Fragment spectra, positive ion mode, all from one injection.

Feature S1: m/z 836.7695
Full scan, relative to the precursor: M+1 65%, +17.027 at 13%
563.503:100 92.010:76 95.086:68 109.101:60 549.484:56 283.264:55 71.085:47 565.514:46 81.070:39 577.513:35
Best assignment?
Composition C52H102NO6+; not identified further. RT 29.0 min. Energy setting: 30.
Fragment ions: 563.503 C36H67O4+; 549.484 C35H65O4+; 109.101 C8H13+; 95.086 C7H11+; 81.070 C6H9+; 71.085 C5H11+

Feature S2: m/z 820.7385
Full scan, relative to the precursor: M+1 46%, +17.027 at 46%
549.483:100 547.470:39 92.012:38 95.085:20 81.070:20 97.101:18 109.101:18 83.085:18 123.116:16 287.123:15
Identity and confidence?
Lipid: TG 48:2 (C51H94O6, [M+NH4]+). RT 29.0 min. Energy setting: 30.
Fragment ions: 547.470 C35H63O4+; 123.116 C9H15+; 109.101 C8H13+; 97.101 C7H13+; 95.085 C7H11+; 83.085 C6H11+; 81.070 C6H9+

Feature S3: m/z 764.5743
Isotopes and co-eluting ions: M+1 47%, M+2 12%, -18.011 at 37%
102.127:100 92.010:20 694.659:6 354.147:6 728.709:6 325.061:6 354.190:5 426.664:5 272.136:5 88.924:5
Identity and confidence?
Not annotated. RT 29.0 min. Energy setting: 30.

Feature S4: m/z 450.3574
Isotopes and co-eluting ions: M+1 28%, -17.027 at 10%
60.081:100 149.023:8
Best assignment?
Composition C27H48NO4+; not identified further. RT 29.0 min. Energy setting: 30.
Fragment ions: 149.023 C8H5O3+; 60.081 C3H10N+

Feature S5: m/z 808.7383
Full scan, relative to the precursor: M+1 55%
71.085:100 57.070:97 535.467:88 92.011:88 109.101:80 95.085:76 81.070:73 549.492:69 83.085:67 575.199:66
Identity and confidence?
Tentative composition C50H98NO6+. RT 29.0 min. Energy setting: 30.
Fragment ions: 109.101 C8H13+; 95.085 C7H11+; 83.085 C6H11+; 81.070 C6H9+; 71.085 C5H11+; 57.070 C4H9+

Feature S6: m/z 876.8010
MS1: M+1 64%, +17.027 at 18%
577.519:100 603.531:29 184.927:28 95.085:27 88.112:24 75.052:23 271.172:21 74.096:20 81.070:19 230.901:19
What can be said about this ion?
Composition C55H106NO6+; not identified further. Likely class: Glycerolipids. RT 29.0 min. Energy setting: 30.
Fragment ions: 603.531 C39H71O4+; 577.519 C37H69O4+; 95.085 C7H11+; 81.070 C6H9+

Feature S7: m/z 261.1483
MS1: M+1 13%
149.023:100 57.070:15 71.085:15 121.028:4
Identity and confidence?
Composition C16H21O3+; not identified further. Likely class: Benzene and substituted derivatives. RT 28.9 min. Energy setting: 30.
Fragment ions: 149.023 C8H5O3+; 71.085 C5H11+; 57.070 C4H9+

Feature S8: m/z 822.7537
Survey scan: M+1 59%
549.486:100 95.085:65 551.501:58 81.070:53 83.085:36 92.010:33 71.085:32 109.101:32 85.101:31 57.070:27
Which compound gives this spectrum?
[M+NH4]+ of TG 48:1, C51H96O6 (rule-based lipid annotation). RT 29.0 min. Energy setting: 30.
Fragment ions: 551.501 C35H67O4+; 549.486 C35H65O4+; 109.101 C8H13+; 95.085 C7H11+; 85.101 C6H13+; 83.085 C6H11+; 81.070 C6H9+; 71.085 C5H11+; 57.070 C4H9+

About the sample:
Organism or sample type: Mus musculus
Mass spectrometer: Thermo Q Exactive Orbitrap
This injection: time: 96 h; genotype: wild type; treatment: branched-chain fatty acid mix (iso-FA 16:0, iso-FA 17:0, anteiso-FA 17:0); dose: 100 uM; strain: 3T3-L1; material: differentiated adipocytes (cultured cells)
Dataset: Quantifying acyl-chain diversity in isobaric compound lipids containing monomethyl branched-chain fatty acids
